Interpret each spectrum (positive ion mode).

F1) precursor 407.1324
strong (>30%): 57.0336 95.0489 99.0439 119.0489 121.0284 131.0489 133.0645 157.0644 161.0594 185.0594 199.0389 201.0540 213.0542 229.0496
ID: C20H23O9+; most likely C20H22O9 as [M+H]+. No structure assigned. Estimated probability 0.87. RT 138 s.
Annotated peaks: 57.0336: C3H5O+; 95.0489: C6H7O+; 99.0439: C5H7O2+; 119.0489: C8H7O+; 121.0284: C7H5O2+; 131.0489: C9H7O+; 133.0645: C9H9O+; 157.0644: C11H9O+; 161.0594: C10H9O2+; 185.0594: C12H9O2+; 199.0389: C12H7O3+; 201.0540: C12H9O3+; 213.0542: C13H9O3+; 229.0496: C13H9O4+

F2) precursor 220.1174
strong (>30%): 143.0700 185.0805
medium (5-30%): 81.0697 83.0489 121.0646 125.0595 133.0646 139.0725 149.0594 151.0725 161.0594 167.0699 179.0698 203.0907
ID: C9H18NO5+; most likely C9H14O5 as [M+NH4]+. No structure assigned. Estimated probability 0.96. RT 140 s.
Annotated peaks: 81.0697: C6H9+; 83.0489: C5H7O+; 121.0646: C8H9O+ (loss of CH9NO4); 125.0595: C7H9O2+ (loss of C2H9NO3); 143.0700: C7H11O3+ (loss of C2H7NO2); 149.0594: C9H9O2+ (loss of H9NO3); 167.0699: C9H11O3+ (loss of 2 H2O + NH3); 185.0805: C9H13O4+ (loss of H2O + NH3); 203.0907: C9H15O5+ (loss of NH3)

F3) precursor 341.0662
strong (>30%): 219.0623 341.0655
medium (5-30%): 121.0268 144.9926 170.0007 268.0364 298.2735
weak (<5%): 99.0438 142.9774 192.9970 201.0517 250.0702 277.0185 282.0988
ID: C13H18NaO7S+; most likely C13H18O7S as [M+Na]+. No structure assigned. Estimated probability 0.91. RT 140 s.
Annotated peaks: 99.0438: C5H7O2+; 142.9774: C3H4NaO3S+; 144.9926: C3H6NaO3S+; 201.0517: C10H10NaO3+; 219.0623: C10H12NaO4+; 268.0364: C10H13NaO5S+•; 341.0655: precursor

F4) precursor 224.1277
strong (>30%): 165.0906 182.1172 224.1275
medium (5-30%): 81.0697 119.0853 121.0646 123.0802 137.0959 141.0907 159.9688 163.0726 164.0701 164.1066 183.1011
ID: Composition C12H18NO3+; not identified further. Estimated probability 0.99. RT 146 s.
Annotated peaks: 81.0697: C6H9+; 119.0853: C9H11+; 121.0646: C8H9O+; 123.0802: C8H11O+; 137.0959: C9H13O+ (loss of C3H5NO2); 141.0907: C8H13O2+ (loss of C4H5NO); 164.0701: C9H10NO2+ (loss of C3H8O); 164.1066: C10H14NO+ (loss of C2H4O2); 165.0906: C10H13O2+ (loss of C2H5NO); 182.1172: C10H16NO2+ (loss of C2H2O); 183.1011: C10H15O3+ (loss of C2H3N); 224.1275: precursor

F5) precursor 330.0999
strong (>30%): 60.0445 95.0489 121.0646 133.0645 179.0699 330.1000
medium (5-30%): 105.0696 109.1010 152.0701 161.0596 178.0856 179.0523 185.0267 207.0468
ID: Composition C14H20NO6S+; not identified further. Estimated probability 0.95. RT 146 s.
Annotated peaks: 60.0445: C2H6NO+; 95.0489: C6H7O+; 105.0696: C8H9+; 109.1010: C8H13+; 121.0646: C8H9O+; 133.0645: C9H9O+; 152.0701: C8H10NO2+; 161.0596: C10H9O2+; 178.0856: C10H12NO2+; 179.0523: C10H11OS+; 179.0699: C10H11O3+; 185.0267: C8H9O3S+; 207.0468: C11H11O2S+; 330.1000: precursor

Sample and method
Organism: Alternaria
Instrument: Q Exactive
Time: 3 weeks
Material: fungal culture extract
Method: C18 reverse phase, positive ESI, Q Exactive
Extract: ethyl acetate
Study: Chemical and Genetic Fungal Diversity
